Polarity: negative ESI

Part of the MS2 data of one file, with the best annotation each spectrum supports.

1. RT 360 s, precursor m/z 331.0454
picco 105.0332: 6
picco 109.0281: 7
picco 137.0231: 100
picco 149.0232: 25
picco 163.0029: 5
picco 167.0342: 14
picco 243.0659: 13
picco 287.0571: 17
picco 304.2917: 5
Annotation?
Ion C16H11O8-, likely [M-H]- of C16H12O8; structure open.
Candidates for C16H12O8 [M-H]-, with the chance of each: Cc1cc(O)c(O)c2c1C(=O)Oc1cc(O)c(C(=O)O)c(C)c1O2 (in silico): 0.19 | other: 0.81
Annotated peaks: 105.0332 C7H5O- | 109.0281 C6H5O2- | 137.0231 C7H5O3- (C9H6O5 lost) | 149.0232 C8H5O3- (C8H6O5 lost) | 167.0342 C8H7O4- (C8H4O4 lost) | 243.0659 C14H11O4- (C2O4 lost)

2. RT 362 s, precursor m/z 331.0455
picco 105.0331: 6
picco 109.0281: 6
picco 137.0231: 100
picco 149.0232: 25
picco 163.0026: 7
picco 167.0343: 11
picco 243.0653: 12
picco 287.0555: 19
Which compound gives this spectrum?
Ion C16H11O8-, likely [M-H]- of C16H12O8; structure open.
Candidates for C16H12O8 [M-H]-, with the chance of each: Cc1cc(O)c(O)c2c1C(=O)Oc1cc(O)c(C(=O)O)c(C)c1O2 (in silico): 0.19 | other: 0.81
Annotated peaks: 105.0331 C7H5O- | 109.0281 C6H5O2- | 137.0231 C7H5O3- (C9H6O5 lost) | 149.0232 C8H5O3- (C8H6O5 lost) | 167.0343 C8H7O4- (C8H4O4 lost) | 243.0653 C14H11O4- (C2O4 lost) | 287.0555 C15H11O6- (CO2 lost)

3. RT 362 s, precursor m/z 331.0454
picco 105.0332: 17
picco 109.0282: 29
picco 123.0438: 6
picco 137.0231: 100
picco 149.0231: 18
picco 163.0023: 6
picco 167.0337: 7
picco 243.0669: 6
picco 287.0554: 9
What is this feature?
Ion C16H11O8-, likely [M-H]- of C16H12O8; structure open.
Candidates for C16H12O8 [M-H]-, with the chance of each: Cc1cc(O)c(O)c2c1C(=O)Oc1cc(O)c(C(=O)O)c(C)c1O2 (in silico): 0.19 | other: 0.81
Annotated peaks: 105.0332 C7H5O- | 109.0282 C6H5O2- | 137.0231 C7H5O3- (C9H6O5 lost) | 149.0231 C8H5O3- (C8H6O5 lost) | 167.0337 C8H7O4- (C8H4O4 lost) | 287.0554 C15H11O6- (CO2 lost)

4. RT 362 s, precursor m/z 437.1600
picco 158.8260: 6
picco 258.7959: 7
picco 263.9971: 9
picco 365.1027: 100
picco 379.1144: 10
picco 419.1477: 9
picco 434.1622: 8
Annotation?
Ion C25H25O7-, likely [M-H]- of C25H26O7; structure open.
Candidates for C25H26O7 [M-H]-, with the chance of each: CC(C)=CCc1c2c(c3occ(-c4ccc(O)c(O)c4)c(=O)c3c1O)CC(O)C(C)(C)O2: 0.18 | millewanin G, C=C(C)C(O)Cc1c(O)c(CC=C(C)C)c2occ(-c3ccc(O)c(O)c3)c(=O)c2c1O: 0.03 | other: 0.79
Annotated peaks: 365.1027 C21H17O6- (C4H8O lost) | 419.1477 C25H23O6- (H2O lost)

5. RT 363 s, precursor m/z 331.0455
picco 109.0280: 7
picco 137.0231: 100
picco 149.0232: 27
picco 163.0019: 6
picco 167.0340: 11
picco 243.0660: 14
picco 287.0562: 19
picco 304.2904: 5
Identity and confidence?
Ion C16H11O8-, likely [M-H]- of C16H12O8; structure open.
Candidates for C16H12O8 [M-H]-, with the chance of each: Cc1cc(O)c(O)c2c1C(=O)Oc1cc(O)c(C(=O)O)c(C)c1O2 (in silico): 0.19 | other: 0.81
Annotated peaks: 109.0280 C6H5O2- | 137.0231 C7H5O3- (C9H6O5 lost) | 149.0232 C8H5O3- (C8H6O5 lost) | 167.0340 C8H7O4- (C8H4O4 lost) | 243.0660 C14H11O4- (C2O4 lost) | 287.0562 C15H11O6- (CO2 lost)

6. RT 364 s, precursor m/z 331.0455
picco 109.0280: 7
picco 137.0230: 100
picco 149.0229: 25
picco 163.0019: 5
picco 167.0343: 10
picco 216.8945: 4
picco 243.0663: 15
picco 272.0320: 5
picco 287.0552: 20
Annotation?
Ion C16H11O8-, likely [M-H]- of C16H12O8; structure open.
Candidates for C16H12O8 [M-H]-, with the chance of each: Cc1cc(O)c(O)c2c1C(=O)Oc1cc(O)c(C(=O)O)c(C)c1O2 (in silico): 0.19 | other: 0.81
Annotated peaks: 137.0230 C7H5O3- (C9H6O5 lost) | 149.0229 C8H5O3- (C8H6O5 lost) | 167.0343 C8H7O4- (C8H4O4 lost) | 243.0663 C14H11O4- (C2O4 lost) | 287.0552 C15H11O6- (CO2 lost)

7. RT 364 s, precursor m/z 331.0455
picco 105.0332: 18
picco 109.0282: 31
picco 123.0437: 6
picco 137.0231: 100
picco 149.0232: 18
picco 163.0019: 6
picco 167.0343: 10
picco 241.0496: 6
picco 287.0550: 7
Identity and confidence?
Ion C16H11O8-, likely [M-H]- of C16H12O8; structure open.
Candidates for C16H12O8 [M-H]-, with the chance of each: Cc1cc(O)c(O)c2c1C(=O)Oc1cc(O)c(C(=O)O)c(C)c1O2 (in silico): 0.19 | other: 0.81
Annotated peaks: 105.0332 C7H5O- | 109.0282 C6H5O2- | 137.0231 C7H5O3- (C9H6O5 lost) | 149.0232 C8H5O3- (C8H6O5 lost) | 167.0343 C8H7O4- (C8H4O4 lost) | 241.0496 C14H9O4- (C2H2O4 lost) | 287.0550 C15H11O6- (CO2 lost)

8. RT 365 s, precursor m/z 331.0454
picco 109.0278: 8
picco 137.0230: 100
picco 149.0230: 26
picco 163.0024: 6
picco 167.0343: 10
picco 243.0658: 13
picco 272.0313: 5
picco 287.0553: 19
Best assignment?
Ion C16H11O8-, likely [M-H]- of C16H12O8; structure open.
Candidates for C16H12O8 [M-H]-, with the chance of each: Cc1cc(O)c(O)c2c1C(=O)Oc1cc(O)c(C(=O)O)c(C)c1O2 (in silico): 0.19 | other: 0.81
Annotated peaks: 137.0230 C7H5O3- (C9H6O5 lost) | 149.0230 C8H5O3- (C8H6O5 lost) | 167.0343 C8H7O4- (C8H4O4 lost) | 243.0658 C14H11O4- (C2O4 lost) | 287.0553 C15H11O6- (CO2 lost)

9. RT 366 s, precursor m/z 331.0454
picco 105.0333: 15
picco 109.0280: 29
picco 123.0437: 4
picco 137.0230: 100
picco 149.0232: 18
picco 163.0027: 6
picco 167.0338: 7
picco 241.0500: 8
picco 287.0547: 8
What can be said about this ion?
Ion C16H11O8-, likely [M-H]- of C16H12O8; structure open.
Candidates for C16H12O8 [M-H]-, with the chance of each: Cc1cc(O)c(O)c2c1C(=O)Oc1cc(O)c(C(=O)O)c(C)c1O2 (in silico): 0.19 | other: 0.81
Annotated peaks: 105.0333 C7H5O- | 109.0280 C6H5O2- | 137.0230 C7H5O3- (C9H6O5 lost) | 149.0232 C8H5O3- (C8H6O5 lost) | 167.0338 C8H7O4- (C8H4O4 lost) | 241.0500 C14H9O4- (C2H2O4 lost) | 287.0547 C15H11O6- (CO2 lost)

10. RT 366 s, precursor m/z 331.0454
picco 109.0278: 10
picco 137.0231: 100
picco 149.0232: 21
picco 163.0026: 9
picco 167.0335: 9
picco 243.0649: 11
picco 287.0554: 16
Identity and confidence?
Ion C16H11O8-, likely [M-H]- of C16H12O8; structure open.
Candidates for C16H12O8 [M-H]-, with the chance of each: Cc1cc(O)c(O)c2c1C(=O)Oc1cc(O)c(C(=O)O)c(C)c1O2 (in silico): 0.19 | other: 0.81
Annotated peaks: 137.0231 C7H5O3- (C9H6O5 lost) | 149.0232 C8H5O3- (C8H6O5 lost) | 167.0335 C8H7O4- (C8H4O4 lost) | 243.0649 C14H11O4- (C2O4 lost) | 287.0554 C15H11O6- (CO2 lost)

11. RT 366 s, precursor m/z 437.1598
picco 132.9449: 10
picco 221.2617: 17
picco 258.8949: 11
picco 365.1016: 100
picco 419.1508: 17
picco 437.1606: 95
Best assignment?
Ion C25H25O7-, likely [M-H]- of C25H26O7; structure open. Class: Isoflavonoids.
Annotated peaks: 365.1016 C21H17O6- (C4H8O lost) | 437.1606 C25H25O7- (precursor)

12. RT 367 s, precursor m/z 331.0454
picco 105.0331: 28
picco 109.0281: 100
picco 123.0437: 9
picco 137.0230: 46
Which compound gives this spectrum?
Ion C16H11O8-, likely [M-H]- of C16H12O8; structure open.
Candidates for C16H12O8 [M-H]-, with the chance of each: Cc1cc(O)c(O)c2c1C(=O)Oc1cc(O)c(C(=O)O)c(C)c1O2 (in silico): 0.09 | Cc1cc(O)c(C(=O)c2c(O)cc(O)cc2C(=O)C(=O)O)c(O)c1 (in silico): 0.04 | other: 0.87
Annotated peaks: 105.0331 C7H5O- | 109.0281 C6H5O2- | 137.0230 C7H5O3- (C9H6O5 lost)

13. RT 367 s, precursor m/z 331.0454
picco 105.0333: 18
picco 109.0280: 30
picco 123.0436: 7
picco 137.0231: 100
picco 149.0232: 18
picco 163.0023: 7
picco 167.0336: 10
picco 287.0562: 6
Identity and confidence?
Ion C16H11O8-, likely [M-H]- of C16H12O8; structure open.
Candidates for C16H12O8 [M-H]-, with the chance of each: Cc1cc(O)c(O)c2c1C(=O)Oc1cc(O)c(C(=O)O)c(C)c1O2 (in silico): 0.19 | other: 0.81
Annotated peaks: 105.0333 C7H5O- | 109.0280 C6H5O2- | 137.0231 C7H5O3- (C9H6O5 lost) | 149.0232 C8H5O3- (C8H6O5 lost) | 167.0336 C8H7O4- (C8H4O4 lost) | 287.0562 C15H11O6- (CO2 lost)

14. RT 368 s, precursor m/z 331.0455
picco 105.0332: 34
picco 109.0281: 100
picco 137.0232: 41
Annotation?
Ion C16H11O8-, likely [M-H]- of C16H12O8; structure open.
Candidates for C16H12O8 [M-H]-, with the chance of each: Cc1cc(O)c(O)c2c1C(=O)Oc1cc(O)c(C(=O)O)c(C)c1O2 (in silico): 0.09 | Cc1cc(O)c(C(=O)c2c(O)cc(O)cc2C(=O)C(=O)O)c(O)c1 (in silico): 0.04 | other: 0.87
Annotated peaks: 105.0332 C7H5O- | 109.0281 C6H5O2- | 137.0232 C7H5O3- (C9H6O5 lost)

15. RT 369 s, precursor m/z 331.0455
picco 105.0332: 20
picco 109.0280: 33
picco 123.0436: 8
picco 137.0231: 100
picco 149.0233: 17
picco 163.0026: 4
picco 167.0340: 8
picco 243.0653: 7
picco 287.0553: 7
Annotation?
Ion C16H11O8-, likely [M-H]- of C16H12O8; structure open.
Candidates for C16H12O8 [M-H]-, with the chance of each: Cc1cc(O)c(O)c2c1C(=O)Oc1cc(O)c(C(=O)O)c(C)c1O2 (in silico): 0.19 | other: 0.81
Annotated peaks: 105.0332 C7H5O- | 109.0280 C6H5O2- | 137.0231 C7H5O3- (C9H6O5 lost) | 149.0233 C8H5O3- (C8H6O5 lost) | 167.0340 C8H7O4- (C8H4O4 lost) | 243.0653 C14H11O4- (C2O4 lost) | 287.0553 C15H11O6- (CO2 lost)

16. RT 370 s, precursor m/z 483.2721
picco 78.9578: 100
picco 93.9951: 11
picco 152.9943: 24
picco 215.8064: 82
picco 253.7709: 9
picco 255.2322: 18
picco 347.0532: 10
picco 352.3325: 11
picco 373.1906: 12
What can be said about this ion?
Ion C22H44O9P-, likely [M-H]- of C22H45O9P; structure open. Class: Glycerophospholipids.
Annotated peaks: 78.9578 O3P- | 152.9943 C3H6O5P- | 255.2322 C16H31O2-

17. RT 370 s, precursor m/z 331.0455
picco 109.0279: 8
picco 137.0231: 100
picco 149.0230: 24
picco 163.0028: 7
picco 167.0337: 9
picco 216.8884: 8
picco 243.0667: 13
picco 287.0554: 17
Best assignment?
Ion C16H11O8-, likely [M-H]- of C16H12O8; structure open.
Candidates for C16H12O8 [M-H]-, with the chance of each: Cc1cc(O)c(O)c2c1C(=O)Oc1cc(O)c(C(=O)O)c(C)c1O2 (in silico): 0.19 | other: 0.81
Annotated peaks: 137.0231 C7H5O3- (C9H6O5 lost) | 149.0230 C8H5O3- (C8H6O5 lost) | 167.0337 C8H7O4- (C8H4O4 lost) | 287.0554 C15H11O6- (CO2 lost)

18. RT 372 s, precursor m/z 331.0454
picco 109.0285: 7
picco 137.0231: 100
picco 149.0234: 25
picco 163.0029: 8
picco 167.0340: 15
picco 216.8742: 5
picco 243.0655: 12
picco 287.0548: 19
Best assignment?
Ion C16H11O8-, likely [M-H]- of C16H12O8; structure open.
Candidates for C16H12O8 [M-H]-, with the chance of each: Cc1cc(O)c(O)c2c1C(=O)Oc1cc(O)c(C(=O)O)c(C)c1O2 (in silico): 0.19 | other: 0.81
Annotated peaks: 109.0285 C6H5O2- | 137.0231 C7H5O3- (C9H6O5 lost) | 149.0234 C8H5O3- (C8H6O5 lost) | 167.0340 C8H7O4- (C8H4O4 lost) | 243.0655 C14H11O4- (C2O4 lost) | 287.0548 C15H11O6- (CO2 lost)

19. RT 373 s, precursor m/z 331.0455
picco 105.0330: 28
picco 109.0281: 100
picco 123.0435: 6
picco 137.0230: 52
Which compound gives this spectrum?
Ion C16H11O8-, likely [M-H]- of C16H12O8; structure open.
Candidates for C16H12O8 [M-H]-, with the chance of each: Cc1cc(O)c(O)c2c1C(=O)Oc1cc(O)c(C(=O)O)c(C)c1O2 (in silico): 0.09 | Cc1cc(O)c(C(=O)c2c(O)cc(O)cc2C(=O)C(=O)O)c(O)c1 (in silico): 0.04 | other: 0.87
Annotated peaks: 109.0281 C6H5O2- | 137.0230 C7H5O3- (C9H6O5 lost)

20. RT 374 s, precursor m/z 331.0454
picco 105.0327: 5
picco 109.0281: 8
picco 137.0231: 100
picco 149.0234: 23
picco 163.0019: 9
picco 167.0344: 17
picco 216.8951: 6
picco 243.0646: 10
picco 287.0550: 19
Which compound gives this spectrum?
Ion C16H11O8-, likely [M-H]- of C16H12O8; structure open.
Candidates for C16H12O8 [M-H]-, with the chance of each: Cc1cc(O)c(O)c2c1C(=O)Oc1cc(O)c(C(=O)O)c(C)c1O2 (in silico): 0.19 | other: 0.81
Annotated peaks: 109.0281 C6H5O2- | 137.0231 C7H5O3- (C9H6O5 lost) | 149.0234 C8H5O3- (C8H6O5 lost) | 167.0344 C8H7O4- (C8H4O4 lost) | 243.0646 C14H11O4- (C2O4 lost) | 287.0550 C15H11O6- (CO2 lost)

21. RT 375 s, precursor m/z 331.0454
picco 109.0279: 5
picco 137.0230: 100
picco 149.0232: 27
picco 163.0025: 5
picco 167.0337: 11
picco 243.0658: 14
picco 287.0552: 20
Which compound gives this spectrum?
Ion C16H11O8-, likely [M-H]- of C16H12O8; structure open.
Candidates for C16H12O8 [M-H]-, with the chance of each: Cc1cc(O)c(O)c2c1C(=O)Oc1cc(O)c(C(=O)O)c(C)c1O2 (in silico): 0.19 | other: 0.81
Annotated peaks: 137.0230 C7H5O3- (C9H6O5 lost) | 149.0232 C8H5O3- (C8H6O5 lost) | 167.0337 C8H7O4- (C8H4O4 lost) | 243.0658 C14H11O4- (C2O4 lost) | 287.0552 C15H11O6- (CO2 lost)

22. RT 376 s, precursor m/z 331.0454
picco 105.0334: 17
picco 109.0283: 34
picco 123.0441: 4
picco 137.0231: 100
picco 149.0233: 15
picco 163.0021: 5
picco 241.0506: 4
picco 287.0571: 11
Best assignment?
Ion C16H11O8-, likely [M-H]- of C16H12O8; structure open.
Candidates for C16H12O8 [M-H]-, with the chance of each: Cc1cc(O)c(O)c2c1C(=O)Oc1cc(O)c(C(=O)O)c(C)c1O2 (in silico): 0.19 | other: 0.81
Annotated peaks: 105.0334 C7H5O- | 109.0283 C6H5O2- | 137.0231 C7H5O3- (C9H6O5 lost) | 149.0233 C8H5O3- (C8H6O5 lost) | 241.0506 C14H9O4- (C2H2O4 lost)

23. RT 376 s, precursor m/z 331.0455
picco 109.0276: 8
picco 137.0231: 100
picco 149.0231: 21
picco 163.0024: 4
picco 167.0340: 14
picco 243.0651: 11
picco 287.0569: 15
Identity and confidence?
Ion C16H11O8-, likely [M-H]- of C16H12O8; structure open.
Candidates for C16H12O8 [M-H]-, with the chance of each: Cc1cc(O)c(O)c2c1C(=O)Oc1cc(O)c(C(=O)O)c(C)c1O2 (in silico): 0.19 | other: 0.81
Annotated peaks: 137.0231 C7H5O3- (C9H6O5 lost) | 149.0231 C8H5O3- (C8H6O5 lost) | 167.0340 C8H7O4- (C8H4O4 lost) | 243.0651 C14H11O4- (C2O4 lost)

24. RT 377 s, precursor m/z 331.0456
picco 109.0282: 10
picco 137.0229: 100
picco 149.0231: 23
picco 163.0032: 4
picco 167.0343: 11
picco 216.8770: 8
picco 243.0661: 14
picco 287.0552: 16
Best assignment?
Ion C16H11O8-, likely [M-H]- of C16H12O8; structure open.
Candidates for C16H12O8 [M-H]-, with the chance of each: Cc1cc(O)c(O)c2c1C(=O)Oc1cc(O)c(C(=O)O)c(C)c1O2 (in silico): 0.19 | other: 0.81
Annotated peaks: 109.0282 C6H5O2- | 137.0229 C7H5O3- (C9H6O5 lost) | 149.0231 C8H5O3- (C8H6O5 lost) | 167.0343 C8H7O4- (C8H4O4 lost) | 243.0661 C14H11O4- (C2O4 lost) | 287.0552 C15H11O6- (CO2 lost)

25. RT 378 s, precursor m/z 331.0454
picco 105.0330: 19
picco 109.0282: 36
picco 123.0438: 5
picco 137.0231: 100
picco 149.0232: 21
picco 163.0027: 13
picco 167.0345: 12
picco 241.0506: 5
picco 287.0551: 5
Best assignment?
Ion C16H11O8-, likely [M-H]- of C16H12O8; structure open.
Candidates for C16H12O8 [M-H]-, with the chance of each: Cc1cc(O)c(O)c2c1C(=O)Oc1cc(O)c(C(=O)O)c(C)c1O2 (in silico): 0.19 | other: 0.81
Annotated peaks: 109.0282 C6H5O2- | 137.0231 C7H5O3- (C9H6O5 lost) | 149.0232 C8H5O3- (C8H6O5 lost) | 167.0345 C8H7O4- (C8H4O4 lost) | 241.0506 C14H9O4- (C2H2O4 lost) | 287.0551 C15H11O6- (CO2 lost)

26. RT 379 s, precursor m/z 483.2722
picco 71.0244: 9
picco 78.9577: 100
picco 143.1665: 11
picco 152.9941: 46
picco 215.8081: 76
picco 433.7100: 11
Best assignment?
Ion C22H44O9P-, likely [M-H]- of C22H45O9P; structure open. Class: Glycerophospholipids.
Annotated peaks: 78.9577 O3P- | 152.9941 C3H6O5P-

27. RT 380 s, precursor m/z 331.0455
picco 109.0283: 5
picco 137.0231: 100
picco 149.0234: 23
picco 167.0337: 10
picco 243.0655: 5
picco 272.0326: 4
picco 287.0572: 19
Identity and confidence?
Ion C16H11O8-, likely [M-H]- of C16H12O8; structure open.
Candidates for C16H12O8 [M-H]-, with the chance of each: Cc1cc(O)c(O)c2c1C(=O)Oc1cc(O)c(C(=O)O)c(C)c1O2 (in silico): 0.19 | other: 0.81
Annotated peaks: 109.0283 C6H5O2- | 137.0231 C7H5O3- (C9H6O5 lost) | 149.0234 C8H5O3- (C8H6O5 lost) | 167.0337 C8H7O4- (C8H4O4 lost) | 243.0655 C14H11O4- (C2O4 lost)

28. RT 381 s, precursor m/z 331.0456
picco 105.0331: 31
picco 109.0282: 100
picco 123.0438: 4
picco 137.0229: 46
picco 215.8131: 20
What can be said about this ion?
Ion C16H11O8-, likely [M-H]- of C16H12O8; structure open.
Candidates for C16H12O8 [M-H]-, with the chance of each: Cc1cc(O)c(O)c2c1C(=O)Oc1cc(O)c(C(=O)O)c(C)c1O2 (in silico): 0.09 | Cc1cc(O)c(C(=O)c2c(O)cc(O)cc2C(=O)C(=O)O)c(O)c1 (in silico): 0.04 | other: 0.87
Annotated peaks: 105.0331 C7H5O- | 109.0282 C6H5O2- | 137.0229 C7H5O3- (C9H6O5 lost)

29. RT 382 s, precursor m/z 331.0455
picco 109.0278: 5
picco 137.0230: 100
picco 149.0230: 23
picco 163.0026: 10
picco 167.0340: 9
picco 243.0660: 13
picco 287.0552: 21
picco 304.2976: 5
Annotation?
Ion C16H11O8-, likely [M-H]- of C16H12O8; structure open.
Candidates for C16H12O8 [M-H]-, with the chance of each: Cc1cc(O)c(O)c2c1C(=O)Oc1cc(O)c(C(=O)O)c(C)c1O2 (in silico): 0.19 | other: 0.81
Annotated peaks: 137.0230 C7H5O3- (C9H6O5 lost) | 149.0230 C8H5O3- (C8H6O5 lost) | 167.0340 C8H7O4- (C8H4O4 lost) | 243.0660 C14H11O4- (C2O4 lost) | 287.0552 C15H11O6- (CO2 lost)

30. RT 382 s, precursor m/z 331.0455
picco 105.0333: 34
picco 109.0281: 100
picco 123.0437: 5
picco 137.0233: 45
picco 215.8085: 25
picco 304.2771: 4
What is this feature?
Ion C16H11O8-, likely [M-H]- of C16H12O8; structure open.
Candidates for C16H12O8 [M-H]-, with the chance of each: Cc1cc(O)c(O)c2c1C(=O)Oc1cc(O)c(C(=O)O)c(C)c1O2 (in silico): 0.09 | Cc1cc(O)c(C(=O)c2c(O)cc(O)cc2C(=O)C(=O)O)c(O)c1 (in silico): 0.04 | other: 0.87
Annotated peaks: 105.0333 C7H5O- | 109.0281 C6H5O2- | 137.0233 C7H5O3- (C9H6O5 lost)

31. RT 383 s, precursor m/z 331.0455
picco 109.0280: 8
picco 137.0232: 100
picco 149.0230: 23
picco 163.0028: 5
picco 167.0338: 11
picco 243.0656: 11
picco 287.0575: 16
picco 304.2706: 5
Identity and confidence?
Ion C16H11O8-, likely [M-H]- of C16H12O8; structure open.
Candidates for C16H12O8 [M-H]-, with the chance of each: Cc1cc(O)c(O)c2c1C(=O)Oc1cc(O)c(C(=O)O)c(C)c1O2 (in silico): 0.19 | other: 0.81
Annotated peaks: 109.0280 C6H5O2- | 137.0232 C7H5O3- (C9H6O5 lost) | 149.0230 C8H5O3- (C8H6O5 lost) | 167.0338 C8H7O4- (C8H4O4 lost) | 243.0656 C14H11O4- (C2O4 lost)

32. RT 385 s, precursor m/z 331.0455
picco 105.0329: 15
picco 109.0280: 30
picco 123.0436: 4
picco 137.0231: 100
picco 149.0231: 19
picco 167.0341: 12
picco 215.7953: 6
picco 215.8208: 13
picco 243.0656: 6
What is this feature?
Ion C16H11O8-, likely [M-H]- of C16H12O8; structure open.
Candidates for C16H12O8 [M-H]-, with the chance of each: Cc1cc(O)c(O)c2c1C(=O)Oc1cc(O)c(C(=O)O)c(C)c1O2 (in silico): 0.19 | other: 0.81
Annotated peaks: 109.0280 C6H5O2- | 137.0231 C7H5O3- (C9H6O5 lost) | 149.0231 C8H5O3- (C8H6O5 lost) | 167.0341 C8H7O4- (C8H4O4 lost) | 243.0656 C14H11O4- (C2O4 lost)

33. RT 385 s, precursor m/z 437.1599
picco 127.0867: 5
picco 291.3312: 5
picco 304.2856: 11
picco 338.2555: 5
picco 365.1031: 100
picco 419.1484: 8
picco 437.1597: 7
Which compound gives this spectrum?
Ion C25H25O7-, likely [M-H]- of C25H26O7; structure open. Class: Isoflavonoids.
Candidates for C25H26O7 [M-H]-, with the chance of each: CC(C)=CCc1c2c(c3occ(-c4ccc(O)c(O)c4)c(=O)c3c1O)CC(O)C(C)(C)O2: 0.18 | millewanin G, C=C(C)C(O)Cc1c(O)c(CC=C(C)C)c2occ(-c3ccc(O)c(O)c3)c(=O)c2c1O: 0.03 | other: 0.79
Annotated peaks: 365.1031 C21H17O6- (C4H8O lost) | 419.1484 C25H23O6- (H2O lost) | 437.1597 C25H25O7- (precursor)

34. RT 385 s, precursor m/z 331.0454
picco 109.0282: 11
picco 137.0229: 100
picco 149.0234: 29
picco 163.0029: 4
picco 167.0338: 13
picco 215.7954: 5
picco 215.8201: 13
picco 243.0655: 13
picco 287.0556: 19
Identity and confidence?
Ion C16H11O8-, likely [M-H]- of C16H12O8; structure open.
Candidates for C16H12O8 [M-H]-, with the chance of each: Cc1cc(O)c(O)c2c1C(=O)Oc1cc(O)c(C(=O)O)c(C)c1O2 (in silico): 0.19 | other: 0.81
Annotated peaks: 109.0282 C6H5O2- | 137.0229 C7H5O3- (C9H6O5 lost) | 149.0234 C8H5O3- (C8H6O5 lost) | 167.0338 C8H7O4- (C8H4O4 lost) | 243.0655 C14H11O4- (C2O4 lost) | 287.0556 C15H11O6- (CO2 lost)

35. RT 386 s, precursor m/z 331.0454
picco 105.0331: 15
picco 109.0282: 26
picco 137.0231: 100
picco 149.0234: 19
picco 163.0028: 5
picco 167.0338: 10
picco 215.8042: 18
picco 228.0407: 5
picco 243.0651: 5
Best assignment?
Ion C16H11O8-, likely [M-H]- of C16H12O8; structure open.
Candidates for C16H12O8 [M-H]-, with the chance of each: Cc1cc(O)c(O)c2c1C(=O)Oc1cc(O)c(C(=O)O)c(C)c1O2 (in silico): 0.19 | other: 0.81
Annotated peaks: 109.0282 C6H5O2- | 137.0231 C7H5O3- (C9H6O5 lost) | 149.0234 C8H5O3- (C8H6O5 lost) | 167.0338 C8H7O4- (C8H4O4 lost) | 243.0651 C14H11O4- (C2O4 lost)

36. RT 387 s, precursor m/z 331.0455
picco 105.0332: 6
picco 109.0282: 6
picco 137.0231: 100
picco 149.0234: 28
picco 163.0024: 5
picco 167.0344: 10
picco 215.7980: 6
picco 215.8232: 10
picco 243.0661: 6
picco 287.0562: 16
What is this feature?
Ion C16H11O8-, likely [M-H]- of C16H12O8; structure open.
Candidates for C16H12O8 [M-H]-, with the chance of each: Cc1cc(O)c(O)c2c1C(=O)Oc1cc(O)c(C(=O)O)c(C)c1O2 (in silico): 0.19 | other: 0.81
Annotated peaks: 105.0332 C7H5O- | 109.0282 C6H5O2- | 137.0231 C7H5O3- (C9H6O5 lost) | 149.0234 C8H5O3- (C8H6O5 lost) | 167.0344 C8H7O4- (C8H4O4 lost) | 243.0661 C14H11O4- (C2O4 lost) | 287.0562 C15H11O6- (CO2 lost)

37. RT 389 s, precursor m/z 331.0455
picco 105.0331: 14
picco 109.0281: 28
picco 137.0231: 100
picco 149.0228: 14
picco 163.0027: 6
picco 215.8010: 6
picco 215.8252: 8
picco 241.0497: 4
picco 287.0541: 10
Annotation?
Ion C16H11O8-, likely [M-H]- of C16H12O8; structure open.
Candidates for C16H12O8 [M-H]-, with the chance of each: Cc1cc(O)c(O)c2c1C(=O)Oc1cc(O)c(C(=O)O)c(C)c1O2 (in silico): 0.19 | other: 0.81
Annotated peaks: 105.0331 C7H5O- | 109.0281 C6H5O2- | 137.0231 C7H5O3- (C9H6O5 lost) | 149.0228 C8H5O3- (C8H6O5 lost) | 241.0497 C14H9O4- (C2H2O4 lost) | 287.0541 C15H11O6- (CO2 lost)

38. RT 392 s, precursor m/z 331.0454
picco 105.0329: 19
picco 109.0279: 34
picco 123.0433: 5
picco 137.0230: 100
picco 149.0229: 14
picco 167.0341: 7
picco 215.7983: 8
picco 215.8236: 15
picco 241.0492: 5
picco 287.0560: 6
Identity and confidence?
Ion C16H11O8-, likely [M-H]- of C16H12O8; structure open.
Candidates for C16H12O8 [M-H]-, with the chance of each: Cc1cc(O)c(O)c2c1C(=O)Oc1cc(O)c(C(=O)O)c(C)c1O2 (in silico): 0.19 | other: 0.81
Annotated peaks: 137.0230 C7H5O3- (C9H6O5 lost) | 149.0229 C8H5O3- (C8H6O5 lost) | 167.0341 C8H7O4- (C8H4O4 lost) | 241.0492 C14H9O4- (C2H2O4 lost) | 287.0560 C15H11O6- (CO2 lost)
